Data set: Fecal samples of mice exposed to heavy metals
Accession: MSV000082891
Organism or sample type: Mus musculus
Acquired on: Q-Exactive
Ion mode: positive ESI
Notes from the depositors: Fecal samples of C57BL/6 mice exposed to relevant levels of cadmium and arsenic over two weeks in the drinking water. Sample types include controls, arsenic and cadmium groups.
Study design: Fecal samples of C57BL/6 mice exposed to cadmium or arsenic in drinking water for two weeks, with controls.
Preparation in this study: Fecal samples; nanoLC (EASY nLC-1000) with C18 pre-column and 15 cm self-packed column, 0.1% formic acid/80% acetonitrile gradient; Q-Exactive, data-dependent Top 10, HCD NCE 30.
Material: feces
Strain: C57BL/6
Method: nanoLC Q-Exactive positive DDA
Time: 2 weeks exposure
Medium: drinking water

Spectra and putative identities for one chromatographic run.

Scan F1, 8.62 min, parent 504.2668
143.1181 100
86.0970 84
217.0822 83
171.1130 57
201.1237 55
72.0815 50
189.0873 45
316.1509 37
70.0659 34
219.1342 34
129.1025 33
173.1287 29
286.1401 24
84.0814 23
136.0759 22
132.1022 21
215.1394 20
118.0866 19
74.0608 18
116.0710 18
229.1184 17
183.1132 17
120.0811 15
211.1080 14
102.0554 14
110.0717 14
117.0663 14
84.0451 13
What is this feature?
C21H38N5O9+; most likely C21H37N5O9 as [M+H]+. No structure assigned. Likely class: Carboxylic acids and derivatives.
Annotated peaks: 70.0659 C4H8N+; 72.0815 C4H10N+; 74.0608 C3H8NO+; 84.0451 C4H6NO+; 84.0814 C5H10N+; 86.0970 C5H12N+; 102.0554 C4H8NO2+; 110.0717 C5H8N3+; 116.0710 C5H10NO2+; 117.0663 C4H9N2O2+; 118.0866 C5H12NO2+; 120.0811 C8H10N+; 129.1025 C6H13N2O+; 132.1022 C6H14NO2+; 136.0759 C8H10NO+; 143.1181 C7H15N2O+; 171.1130 C8H15N2O2+; 173.1287 C8H17N2O2+; 183.1132 C9H15N2O2+; 189.0873 C7H13N2O4+; 201.1237 C9H17N2O3+; 211.1080 C10H15N2O3+; 215.1394 C10H19N2O3+; 217.0822 C8H13N2O5+; 219.1342 C9H19N2O4+; 229.1184 C10H17N2O4+; 286.1401 C12H20N3O5+; 316.1509 C13H22N3O6+

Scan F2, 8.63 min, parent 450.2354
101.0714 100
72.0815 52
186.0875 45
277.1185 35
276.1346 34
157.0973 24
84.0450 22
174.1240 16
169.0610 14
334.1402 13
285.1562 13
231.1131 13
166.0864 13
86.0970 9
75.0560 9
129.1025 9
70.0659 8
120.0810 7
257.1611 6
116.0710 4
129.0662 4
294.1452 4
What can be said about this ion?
C21H32N5O6+; most likely C21H31N5O6 as [M+H]+. No structure assigned. Likely class: Polypeptides.
Annotated peaks: 70.0659 C4H8N+; 72.0815 C4H10N+; 75.0560 C2H7N2O+; 84.0450 C4H6NO+; 86.0970 C5H12N+; 101.0714 C4H9N2O+; 116.0710 C5H10NO2+; 120.0810 C8H10N+; 129.0662 C5H9N2O2+; 129.1025 C6H13N2O+; 157.0973 C7H13N2O2+; 166.0864 C9H12NO2+; 169.0610 C7H9N2O3+; 174.1240 C7H16N3O2+; 186.0875 C7H12N3O3+; 231.1131 C13H15N2O2+; 257.1611 C11H21N4O3+; 276.1346 C14H18N3O3+; 285.1562 C12H21N4O4+; 294.1452 C14H20N3O4+; 334.1402 C16H20N3O5+
Structure candidates for C21H31N5O6 [M+H]+, most likely first: CC(C)C(N)C(=O)NCC(=O)NC(CCC(N)=O)C(=O)NC(Cc1ccccc1)C(=O)O (in silico), p=0.22; not listed, p=0.78

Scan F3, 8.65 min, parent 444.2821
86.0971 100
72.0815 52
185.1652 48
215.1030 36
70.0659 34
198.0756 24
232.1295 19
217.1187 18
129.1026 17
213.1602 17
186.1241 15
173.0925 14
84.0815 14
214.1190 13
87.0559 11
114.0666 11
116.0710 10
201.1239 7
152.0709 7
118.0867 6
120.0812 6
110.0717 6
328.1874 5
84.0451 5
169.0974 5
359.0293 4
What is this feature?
C20H38N5O6+; most likely C20H37N5O6 as [M+H]+. No structure assigned. Likely class: Polypeptides.
Annotated peaks: 70.0659 C4H8N+; 72.0815 C4H10N+; 84.0451 C4H6NO+; 84.0815 C5H10N+; 86.0971 C5H12N+; 87.0559 C3H7N2O+; 110.0717 C5H8N3+; 114.0666 C4H8N3O+; 116.0710 C5H10NO2+; 118.0867 C5H12NO2+; 120.0812 C8H10N+; 129.1026 C6H13N2O+; 152.0709 C8H10NO2+; 169.0974 C8H13N2O2+; 173.0925 C7H13N2O3+; 185.1652 C10H21N2O+; 186.1241 C8H16N3O2+; 198.0756 C7H10N4O3+•; 201.1239 C9H17N2O3+; 213.1602 C11H21N2O2+; 214.1190 C9H16N3O3+; 215.1030 C9H15N2O4+; 217.1187 C9H17N2O4+; 232.1295 C9H18N3O4+; 328.1874 C15H26N3O5+

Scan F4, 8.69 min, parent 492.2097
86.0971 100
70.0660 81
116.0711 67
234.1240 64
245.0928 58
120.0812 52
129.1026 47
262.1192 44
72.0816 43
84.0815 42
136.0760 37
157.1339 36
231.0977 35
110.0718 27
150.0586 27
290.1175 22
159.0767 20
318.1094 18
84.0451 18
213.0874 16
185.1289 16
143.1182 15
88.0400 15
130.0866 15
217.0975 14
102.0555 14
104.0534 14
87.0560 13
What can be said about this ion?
C22H30N5O8+; most likely C22H29N5O8 as [M+H]+. No structure assigned. Likely class: Polypeptides.
Annotated peaks: 70.0660 C4H8N+; 72.0816 C4H10N+; 84.0451 C4H6NO+; 84.0815 C5H10N+; 86.0971 C5H12N+; 87.0560 C3H7N2O+; 88.0400 C3H6NO2+; 102.0555 C4H8NO2+; 110.0718 C5H8N3+; 116.0711 C5H10NO2+; 120.0812 C8H10N+; 129.1026 C6H13N2O+; 130.0866 C6H12NO2+; 136.0760 C8H10NO+; 143.1182 C7H15N2O+; 157.1339 C8H17N2O+; 159.0767 C6H11N2O3+; 185.1289 C9H17N2O2+; 213.0874 C9H13N2O4+; 217.0975 C12H13N2O2+; 231.0977 C9H15N2O5+; 234.1240 C12H16N3O2+; 245.0928 C13H13N2O3+; 262.1192 C13H16N3O3+; 290.1175 C19H16NO2+; 318.1094 C15H16N3O5+
Structure candidates for C22H29N5O8 [M+H]+, most likely first: NC(=O)CC(N)C(=O)NC(Cc1ccccc1)C(=O)NC(CC(=O)O)C(=O)N1CCCC1C(=O)O (in silico), p=0.13; not listed, p=0.87

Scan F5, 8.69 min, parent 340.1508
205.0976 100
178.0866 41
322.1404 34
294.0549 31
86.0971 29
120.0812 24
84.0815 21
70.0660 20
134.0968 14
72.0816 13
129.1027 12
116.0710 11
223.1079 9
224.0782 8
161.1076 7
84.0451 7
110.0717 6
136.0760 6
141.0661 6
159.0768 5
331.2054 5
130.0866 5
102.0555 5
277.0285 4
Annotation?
C15H22N3O6+; most likely C15H21N3O6 as [M+H]+. No structure assigned.
Annotated peaks: 70.0660 C4H8N+; 72.0816 C4H10N+; 84.0451 C4H6NO+; 84.0815 C5H10N+; 86.0971 C5H12N+; 102.0555 C4H8NO2+; 110.0717 C5H8N3+; 116.0710 C5H10NO2+; 120.0812 C8H10N+; 129.1027 C6H13N2O+; 130.0866 C6H12NO2+; 134.0968 C9H12N+; 136.0760 C8H10NO+; 141.0661 C6H9N2O2+; 159.0768 C6H11N2O3+; 161.1076 C10H13N2+; 178.0866 C10H12NO2+; 205.0976 C11H13N2O2+; 223.1079 C11H15N2O3+; 322.1404 C15H20N3O5+ (H2O lost)

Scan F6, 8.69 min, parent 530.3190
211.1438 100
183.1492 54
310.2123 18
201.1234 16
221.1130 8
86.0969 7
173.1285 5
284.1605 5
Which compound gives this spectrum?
C24H44N5O8+; most likely C24H43N5O8 as [M+H]+. No structure assigned. Likely class: Polypeptides.
Annotated peaks: 86.0969 C5H12N+; 173.1285 C8H17N2O2+; 183.1492 C10H19N2O+; 201.1234 C9H17N2O3+; 211.1438 C9H17N5O+•; 284.1605 C13H22N3O4+

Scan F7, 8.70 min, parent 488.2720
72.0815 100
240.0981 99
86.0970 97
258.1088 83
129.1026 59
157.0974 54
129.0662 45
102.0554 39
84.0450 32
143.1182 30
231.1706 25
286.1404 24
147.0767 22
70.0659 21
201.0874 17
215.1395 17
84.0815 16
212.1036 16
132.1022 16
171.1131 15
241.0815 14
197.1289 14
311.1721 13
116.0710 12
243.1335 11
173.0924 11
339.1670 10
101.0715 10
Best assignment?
C21H38N5O8+; most likely C21H37N5O8 as [M+H]+. No structure assigned.
Annotated peaks: 70.0659 C4H8N+; 72.0815 C4H10N+; 84.0450 C4H6NO+; 84.0815 C5H10N+; 86.0970 C5H12N+; 101.0715 C4H9N2O+; 102.0554 C4H8NO2+; 116.0710 C5H10NO2+; 129.0662 C5H9N2O2+; 129.1026 C6H13N2O+; 132.1022 C6H14NO2+; 143.1182 C7H15N2O+; 147.0767 C5H11N2O3+; 157.0974 C7H13N2O2+; 171.1131 C8H15N2O2+; 173.0924 C7H13N2O3+; 197.1289 C10H17N2O2+; 201.0874 C8H13N2O4+; 212.1036 C9H14N3O3+; 215.1395 C10H19N2O3+; 231.1706 C11H23N2O3+; 240.0981 C10H14N3O4+; 243.1335 C9H17N5O3+•; 258.1088 C10H16N3O5+; 286.1404 C12H20N3O5+; 339.1670 C15H23N4O5+

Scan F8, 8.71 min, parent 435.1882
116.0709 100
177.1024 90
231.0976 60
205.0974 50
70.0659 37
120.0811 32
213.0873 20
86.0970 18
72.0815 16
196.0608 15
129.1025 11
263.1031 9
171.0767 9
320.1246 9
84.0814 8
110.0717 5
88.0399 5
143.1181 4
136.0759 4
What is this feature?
C20H27N4O7+; most likely C20H26N4O7 as [M+H]+. No structure assigned. Likely class: Carboxylic acids and derivatives.
Annotated peaks: 70.0659 C4H8N+; 72.0815 C4H10N+; 84.0814 C5H10N+; 86.0970 C5H12N+; 88.0399 C3H6NO2+; 110.0717 C5H8N3+; 116.0709 C5H10NO2+; 120.0811 C8H10N+; 129.1025 C6H13N2O+; 136.0759 C8H10NO+; 143.1181 C7H15N2O+; 171.0767 C7H11N2O3+; 177.1024 C10H13N2O+; 196.0608 C9H10NO4+; 205.0974 C11H13N2O2+; 213.0873 C9H13N2O4+; 231.0976 C9H15N2O5+; 263.1031 C13H15N2O4+; 320.1246 C15H18N3O5+
Structure candidates for C20H26N4O7 [M+H]+, most likely first: NCC(=O)NC(Cc1ccccc1)C(=O)NC(CC(=O)O)C(=O)N1CCCC1C(=O)O (in silico), p=0.22; not listed, p=0.78

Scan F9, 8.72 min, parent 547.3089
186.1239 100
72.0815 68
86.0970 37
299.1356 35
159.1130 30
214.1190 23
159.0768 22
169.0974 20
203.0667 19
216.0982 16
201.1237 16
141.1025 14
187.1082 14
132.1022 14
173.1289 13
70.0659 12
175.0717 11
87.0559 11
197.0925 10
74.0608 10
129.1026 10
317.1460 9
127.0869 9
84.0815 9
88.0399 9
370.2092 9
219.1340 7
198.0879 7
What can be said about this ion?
C23H43N6O9+; most likely C23H42N6O9 as [M+H]+. No structure assigned.
Annotated peaks: 70.0659 C4H8N+; 72.0815 C4H10N+; 74.0608 C3H8NO+; 84.0815 C5H10N+; 86.0970 C5H12N+; 87.0559 C3H7N2O+; 88.0399 C3H6NO2+; 127.0869 C6H11N2O+; 129.1026 C6H13N2O+; 132.1022 C6H14NO2+; 141.1025 C7H13N2O+; 159.0768 C6H11N2O3+; 159.1130 C7H15N2O2+; 169.0974 C8H13N2O2+; 173.1289 C8H17N2O2+; 175.0717 C6H11N2O4+; 186.1239 C8H16N3O2+; 187.1082 C8H15N2O3+; 197.0925 C9H13N2O3+; 198.0879 C8H12N3O3+; 201.1237 C9H17N2O3+; 203.0667 C7H11N2O5+; 214.1190 C9H16N3O3+; 216.0982 C8H14N3O4+; 219.1340 C9H19N2O4+; 317.1460 C12H21N4O6+

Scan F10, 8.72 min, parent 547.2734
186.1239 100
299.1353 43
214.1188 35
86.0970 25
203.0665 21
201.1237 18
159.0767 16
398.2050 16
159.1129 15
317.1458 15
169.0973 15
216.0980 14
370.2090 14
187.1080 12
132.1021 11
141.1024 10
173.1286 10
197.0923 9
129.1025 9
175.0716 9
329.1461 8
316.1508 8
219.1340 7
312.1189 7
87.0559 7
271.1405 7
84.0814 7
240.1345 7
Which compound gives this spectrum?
C22H39N6O10+; most likely C22H38N6O10 as [M+H]+. No structure assigned. Likely class: Carboxylic acids and derivatives.
Annotated peaks: 84.0814 C5H10N+; 86.0970 C5H12N+; 87.0559 C3H7N2O+; 129.1025 C6H13N2O+; 132.1021 C6H14NO2+; 141.1024 C7H13N2O+; 159.0767 C6H11N2O3+; 159.1129 C7H15N2O2+; 169.0973 C8H13N2O2+; 173.1286 C8H17N2O2+; 175.0716 C6H11N2O4+; 186.1239 C8H16N3O2+; 187.1080 C8H15N2O3+; 197.0923 C9H13N2O3+; 201.1237 C9H17N2O3+; 203.0665 C7H11N2O5+; 214.1188 C9H16N3O3+; 216.0980 C8H14N3O4+; 240.1345 C11H18N3O3+; 316.1508 C13H22N3O6+

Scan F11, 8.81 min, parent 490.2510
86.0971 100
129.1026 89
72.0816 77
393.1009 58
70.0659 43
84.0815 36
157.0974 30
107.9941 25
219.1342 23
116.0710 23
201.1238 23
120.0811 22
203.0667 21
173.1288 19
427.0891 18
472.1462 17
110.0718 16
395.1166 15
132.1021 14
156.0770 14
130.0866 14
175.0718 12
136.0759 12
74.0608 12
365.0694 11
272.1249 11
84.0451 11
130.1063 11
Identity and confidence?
C20H36N5O9+; most likely C20H35N5O9 as [M+H]+. No structure assigned.
Annotated peaks: 70.0659 C4H8N+; 72.0816 C4H10N+; 74.0608 C3H8NO+; 84.0451 C4H6NO+; 84.0815 C5H10N+; 86.0971 C5H12N+; 107.9941 CH2NO5+; 110.0718 C5H8N3+; 116.0710 C5H10NO2+; 120.0811 C8H10N+; 129.1026 C6H13N2O+; 130.0866 C6H12NO2+; 132.1021 C6H14NO2+; 136.0759 C8H10NO+; 156.0770 C6H10N3O2+; 157.0974 C7H13N2O2+; 173.1288 C8H17N2O2+; 175.0718 C6H11N2O4+; 201.1238 C9H17N2O3+; 203.0667 C7H11N2O5+; 219.1342 C9H19N2O4+; 272.1249 C11H18N3O5+

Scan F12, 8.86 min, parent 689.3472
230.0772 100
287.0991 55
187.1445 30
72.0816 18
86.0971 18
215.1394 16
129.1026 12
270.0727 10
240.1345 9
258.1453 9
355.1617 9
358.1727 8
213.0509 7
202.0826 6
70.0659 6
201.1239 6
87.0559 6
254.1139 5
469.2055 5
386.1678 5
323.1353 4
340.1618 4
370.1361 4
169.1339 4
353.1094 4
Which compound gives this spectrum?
C28H49N8O12+; most likely C28H48N8O12 as [M+H]+. No structure assigned.
Annotated peaks: 70.0659 C4H8N+; 72.0816 C4H10N+; 86.0971 C5H12N+; 87.0559 C3H7N2O+; 129.1026 C6H13N2O+; 169.1339 C9H17N2O+; 187.1445 C9H19N2O2+; 201.1239 C9H17N2O3+; 202.0826 C7H12N3O4+; 213.0509 C8H9N2O5+; 215.1394 C10H19N2O3+; 230.0772 C8H12N3O5+; 240.1345 C11H18N3O3+; 254.1139 C11H16N3O4+; 258.1453 C11H20N3O4+; 270.0727 C10H12N3O6+

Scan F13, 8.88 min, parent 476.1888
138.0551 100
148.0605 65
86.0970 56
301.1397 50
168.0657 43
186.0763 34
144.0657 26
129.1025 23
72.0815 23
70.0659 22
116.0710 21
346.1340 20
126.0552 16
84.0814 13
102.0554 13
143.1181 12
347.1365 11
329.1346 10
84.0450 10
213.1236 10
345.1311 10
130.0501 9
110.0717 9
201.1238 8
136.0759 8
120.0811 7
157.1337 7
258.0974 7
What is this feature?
Level 3: C19H29N3O11 | [M+H]+ | (anNAM)-Ae or isomer | CC(=O)NC1C2OCC(O2)C(O)C1OC(C)C(=O)NC(C)C(=O)NC(CCC(=O)O)C(=O)O. Compound class: Organic acids and derivatives > Carboxylic acids and derivatives.
Annotated peaks: 84.0814 C5H10N+; 102.0554 C4H8NO2+; 116.0710 C5H10NO2+; 126.0552 C6H8NO2+; 129.1025 C6H13N2O+; 130.0501 C5H8NO3+; 138.0551 C7H8NO2+; 144.0657 C6H10NO3+; 148.0605 C5H10NO4+; 168.0657 C8H10NO3+; 186.0763 C8H12NO4+; 258.0974 C11H16NO6+; 301.1397 C13H21N2O6+; 329.1346 C14H21N2O7+

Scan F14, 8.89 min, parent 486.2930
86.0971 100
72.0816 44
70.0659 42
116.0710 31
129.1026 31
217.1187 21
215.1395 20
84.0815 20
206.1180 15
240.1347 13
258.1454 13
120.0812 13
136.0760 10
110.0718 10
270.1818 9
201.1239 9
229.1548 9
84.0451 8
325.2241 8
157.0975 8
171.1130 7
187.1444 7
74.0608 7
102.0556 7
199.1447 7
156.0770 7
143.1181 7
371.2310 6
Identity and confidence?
C22H40N5O7+; most likely C22H39N5O7 as [M+H]+. No structure assigned.
Annotated peaks: 70.0659 C4H8N+; 72.0816 C4H10N+; 74.0608 C3H8NO+; 84.0451 C4H6NO+; 84.0815 C5H10N+; 86.0971 C5H12N+; 102.0556 C4H8NO2+; 110.0718 C5H8N3+; 116.0710 C5H10NO2+; 120.0812 C8H10N+; 129.1026 C6H13N2O+; 136.0760 C8H10NO+; 143.1181 C7H15N2O+; 156.0770 C6H10N3O2+; 157.0975 C7H13N2O2+; 171.1130 C8H15N2O2+; 187.1444 C9H19N2O2+; 199.1447 C10H19N2O2+; 201.1239 C9H17N2O3+; 206.1180 C12H16NO2+; 215.1395 C10H19N2O3+; 217.1187 C9H17N2O4+; 229.1548 C11H21N2O3+; 240.1347 C11H18N3O3+; 258.1454 C11H20N3O4+; 270.1818 C13H24N3O3+; 371.2310 C17H31N4O5+

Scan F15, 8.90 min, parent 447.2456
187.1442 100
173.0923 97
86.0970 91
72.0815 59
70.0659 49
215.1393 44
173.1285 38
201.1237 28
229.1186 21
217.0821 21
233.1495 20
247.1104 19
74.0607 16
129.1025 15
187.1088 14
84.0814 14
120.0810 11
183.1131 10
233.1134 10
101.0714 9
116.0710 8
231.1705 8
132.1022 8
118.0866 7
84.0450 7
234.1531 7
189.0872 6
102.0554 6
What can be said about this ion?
C19H35N4O8+; most likely C19H34N4O8 as [M+H]+. No structure assigned.
Annotated peaks: 70.0659 C4H8N+; 72.0815 C4H10N+; 74.0607 C3H8NO+; 84.0450 C4H6NO+; 84.0814 C5H10N+; 86.0970 C5H12N+; 101.0714 C4H9N2O+; 102.0554 C4H8NO2+; 116.0710 C5H10NO2+; 118.0866 C5H12NO2+; 120.0810 C8H10N+; 129.1025 C6H13N2O+; 132.1022 C6H14NO2+; 173.0923 C7H13N2O3+; 173.1285 C8H17N2O2+; 183.1131 C9H15N2O2+; 187.1088 C8H15N2O3+; 187.1442 C9H19N2O2+; 189.0872 C7H13N2O4+; 201.1237 C9H17N2O3+; 215.1393 C10H19N2O3+; 217.0821 C8H13N2O5+; 229.1186 C10H17N2O4+; 231.1705 C11H23N2O3+; 233.1134 C9H17N2O5+; 233.1495 C10H21N2O4+

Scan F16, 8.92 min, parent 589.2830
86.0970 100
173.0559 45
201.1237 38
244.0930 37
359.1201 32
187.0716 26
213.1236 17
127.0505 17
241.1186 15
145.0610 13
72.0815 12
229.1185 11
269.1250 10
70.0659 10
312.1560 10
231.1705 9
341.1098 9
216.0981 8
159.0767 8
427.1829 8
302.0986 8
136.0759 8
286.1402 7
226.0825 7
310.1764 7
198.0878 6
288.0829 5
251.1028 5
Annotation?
C24H41N6O11+; most likely C24H40N6O11 as [M+H]+. No structure assigned. Likely class: Carboxylic acids and derivatives.
Annotated peaks: 70.0659 C4H8N+; 72.0815 C4H10N+; 86.0970 C5H12N+; 127.0505 C5H7N2O2+; 136.0759 C8H10NO+; 145.0610 C5H9N2O3+; 159.0767 C6H11N2O3+; 173.0559 C6H9N2O4+; 187.0716 C7H11N2O4+; 198.0878 C8H12N3O3+; 201.1237 C9H17N2O3+; 213.1236 C10H17N2O3+; 216.0981 C8H14N3O4+; 226.0825 C9H12N3O4+; 229.1185 C10H17N2O4+; 231.1705 C11H23N2O3+; 241.1186 C11H17N2O4+; 244.0930 C9H14N3O5+; 286.1402 C12H20N3O5+; 312.1560 C14H22N3O5+; 359.1201 C13H19N4O8+; 427.1829 C18H27N4O8+

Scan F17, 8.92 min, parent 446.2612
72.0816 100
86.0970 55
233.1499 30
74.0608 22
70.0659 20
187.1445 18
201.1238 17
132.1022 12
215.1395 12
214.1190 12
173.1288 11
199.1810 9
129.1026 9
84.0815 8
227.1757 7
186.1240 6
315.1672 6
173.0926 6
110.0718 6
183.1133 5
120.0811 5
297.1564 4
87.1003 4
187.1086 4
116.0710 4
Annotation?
C19H36N5O7+; most likely C19H35N5O7 as [M+H]+. No structure assigned.
Annotated peaks: 70.0659 C4H8N+; 72.0816 C4H10N+; 74.0608 C3H8NO+; 84.0815 C5H10N+; 86.0970 C5H12N+; 110.0718 C5H8N3+; 116.0710 C5H10NO2+; 120.0811 C8H10N+; 129.1026 C6H13N2O+; 132.1022 C6H14NO2+; 173.0926 C7H13N2O3+; 173.1288 C8H17N2O2+; 183.1133 C9H15N2O2+; 186.1240 C8H16N3O2+; 187.1086 C8H15N2O3+; 187.1445 C9H19N2O2+; 199.1810 C11H23N2O+; 201.1238 C9H17N2O3+; 214.1190 C9H16N3O3+; 215.1395 C10H19N2O3+; 227.1757 C12H23N2O2+; 233.1499 C10H21N2O4+; 297.1564 C13H21N4O4+; 315.1672 C13H23N4O5+

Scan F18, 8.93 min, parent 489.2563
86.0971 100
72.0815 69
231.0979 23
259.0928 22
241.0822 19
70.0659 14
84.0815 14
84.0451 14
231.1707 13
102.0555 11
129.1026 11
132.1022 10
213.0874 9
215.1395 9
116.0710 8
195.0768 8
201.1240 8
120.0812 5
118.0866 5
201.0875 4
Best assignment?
Ion formula C21H37N4O9+; adduct and structure open. Likely class: Polypeptides.
Annotated peaks: 70.0659 C4H8N+; 72.0815 C4H10N+; 84.0451 C4H6NO+; 84.0815 C5H10N+; 86.0971 C5H12N+; 102.0555 C4H8NO2+; 116.0710 C5H10NO2+; 118.0866 C5H12NO2+; 120.0812 C8H10N+; 129.1026 C6H13N2O+; 132.1022 C6H14NO2+; 195.0768 C9H11N2O3+; 201.0875 C8H13N2O4+; 201.1240 C9H17N2O3+; 213.0874 C9H13N2O4+; 215.1395 C10H19N2O3+; 231.0979 C9H15N2O5+; 231.1707 C11H23N2O3+; 241.0822 C10H13N2O5+; 259.0928 C10H15N2O6+

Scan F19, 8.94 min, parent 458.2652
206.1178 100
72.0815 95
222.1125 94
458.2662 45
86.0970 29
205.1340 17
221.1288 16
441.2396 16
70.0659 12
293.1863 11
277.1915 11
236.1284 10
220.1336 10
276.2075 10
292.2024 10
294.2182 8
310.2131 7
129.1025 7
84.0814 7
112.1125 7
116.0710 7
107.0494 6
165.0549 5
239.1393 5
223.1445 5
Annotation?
C25H36N3O5+; most likely C25H35N3O5 as [M+H]+. No structure assigned. Likely class: Phenols.
Annotated peaks: 70.0659 C4H8N+; 72.0815 C4H10N+; 84.0814 C5H10N+; 86.0970 C5H12N+; 107.0494 C7H7O+; 112.1125 C7H14N+; 116.0710 C5H10NO2+; 129.1025 C6H13N2O+; 165.0549 C9H9O3+; 205.1340 C12H17N2O+; 206.1178 C12H16NO2+; 220.1336 C13H18NO2+; 221.1288 C12H17N2O2+; 222.1125 C12H16NO3+; 223.1445 C12H19N2O2+; 236.1284 C13H18NO3+; 239.1393 C12H19N2O3+; 276.2075 C16H26N3O+; 277.1915 C16H25N2O2+; 292.2024 C16H26N3O2+; 293.1863 C16H25N2O3+; 294.2182 C16H28N3O2+; 310.2131 C16H28N3O3+; 441.2396 C25H33N2O5+ (NH3 lost); 458.2662 precursor
Structure candidates for C25H35N3O5 [M+H]+, most likely first: NCCCCN(CCCNC(=O)CCc1ccc(O)cc1)C(=O)CCc1ccc(O)c(O)c1 (in silico), p=0.10; NCCCCN(CCCNC(=O)CCc1ccc(O)c(O)c1)C(=O)CCc1ccc(O)cc1 (in silico), p=0.06; not listed, p=0.84

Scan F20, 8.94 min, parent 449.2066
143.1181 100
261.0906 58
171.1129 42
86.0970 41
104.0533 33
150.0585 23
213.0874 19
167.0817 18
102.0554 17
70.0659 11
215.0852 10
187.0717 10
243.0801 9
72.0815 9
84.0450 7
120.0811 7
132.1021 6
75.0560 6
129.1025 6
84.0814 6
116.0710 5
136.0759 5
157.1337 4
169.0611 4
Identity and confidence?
C18H33N4O7S+; most likely C18H32N4O7S as [M+H]+. No structure assigned. Likely class: Polypeptides.
Annotated peaks: 70.0659 C4H8N+; 72.0815 C4H10N+; 75.0560 C2H7N2O+; 84.0450 C4H6NO+; 84.0814 C5H10N+; 86.0970 C5H12N+; 102.0554 C4H8NO2+; 104.0533 C4H10NS+; 116.0710 C5H10NO2+; 120.0811 C8H10N+; 129.1025 C6H13N2O+; 132.1021 C6H14NO2+; 136.0759 C8H10NO+; 143.1181 C7H15N2O+; 150.0585 C5H12NO2S+; 157.1337 C8H17N2O+; 167.0817 C8H11N2O2+; 169.0611 C7H9N2O3+; 171.1129 C8H15N2O2+; 187.0717 C7H11N2O4+; 213.0874 C9H13N2O4+; 215.0852 C9H15N2O2S+; 261.0906 C10H17N2O4S+
Structure candidates for C18H32N4O7S [M+H]+, most likely first: CCC(C)C(NC(=O)CN)C(=O)NC(CCC(=O)O)C(=O)NC(CCSC)C(=O)O (in silico), p=0.14; not listed, p=0.86

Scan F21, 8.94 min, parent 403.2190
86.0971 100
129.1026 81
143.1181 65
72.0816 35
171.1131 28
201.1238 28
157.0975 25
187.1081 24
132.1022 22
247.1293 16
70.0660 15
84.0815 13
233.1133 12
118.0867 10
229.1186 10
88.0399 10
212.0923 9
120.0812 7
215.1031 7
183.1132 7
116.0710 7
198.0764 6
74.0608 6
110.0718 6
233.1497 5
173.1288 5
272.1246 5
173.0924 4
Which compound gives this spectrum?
C17H31N4O7+; most likely C17H30N4O7 as [M+H]+. No structure assigned.
Annotated peaks: 70.0660 C4H8N+; 72.0816 C4H10N+; 74.0608 C3H8NO+; 84.0815 C5H10N+; 86.0971 C5H12N+; 88.0399 C3H6NO2+; 110.0718 C5H8N3+; 116.0710 C5H10NO2+; 118.0867 C5H12NO2+; 120.0812 C8H10N+; 129.1026 C6H13N2O+; 132.1022 C6H14NO2+; 143.1181 C7H15N2O+; 157.0975 C7H13N2O2+; 171.1131 C8H15N2O2+; 173.0924 C7H13N2O3+; 173.1288 C8H17N2O2+; 183.1132 C9H15N2O2+; 187.1081 C8H15N2O3+; 198.0764 C9H12NO4+; 201.1238 C9H17N2O3+; 212.0923 C10H14NO4+; 215.1031 C9H15N2O4+; 229.1186 C10H17N2O4+; 233.1133 C9H17N2O5+; 233.1497 C10H21N2O4+; 247.1293 C10H19N2O5+; 272.1246 C11H18N3O5+

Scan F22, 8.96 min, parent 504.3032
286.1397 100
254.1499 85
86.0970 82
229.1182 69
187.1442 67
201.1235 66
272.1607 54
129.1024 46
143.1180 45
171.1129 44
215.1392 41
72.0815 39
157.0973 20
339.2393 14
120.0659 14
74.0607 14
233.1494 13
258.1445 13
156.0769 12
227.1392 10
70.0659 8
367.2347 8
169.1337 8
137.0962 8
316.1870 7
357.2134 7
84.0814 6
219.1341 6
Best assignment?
C22H42N5O8+; most likely C22H41N5O8 as [M+H]+. No structure assigned.
Annotated peaks: 70.0659 C4H8N+; 72.0815 C4H10N+; 74.0607 C3H8NO+; 84.0814 C5H10N+; 86.0970 C5H12N+; 120.0659 C4H10NO3+; 129.1024 C6H13N2O+; 137.0962 C9H13O+; 143.1180 C7H15N2O+; 156.0769 C6H10N3O2+; 157.0973 C7H13N2O2+; 169.1337 C9H17N2O+; 171.1129 C8H15N2O2+; 187.1442 C9H19N2O2+; 201.1235 C9H17N2O3+; 215.1392 C10H19N2O3+; 219.1341 C9H19N2O4+; 227.1392 C11H19N2O3+; 254.1499 C12H20N3O3+; 272.1607 C12H22N3O4+; 286.1397 C12H20N3O5+; 316.1870 C14H26N3O5+; 357.2134 C16H29N4O5+
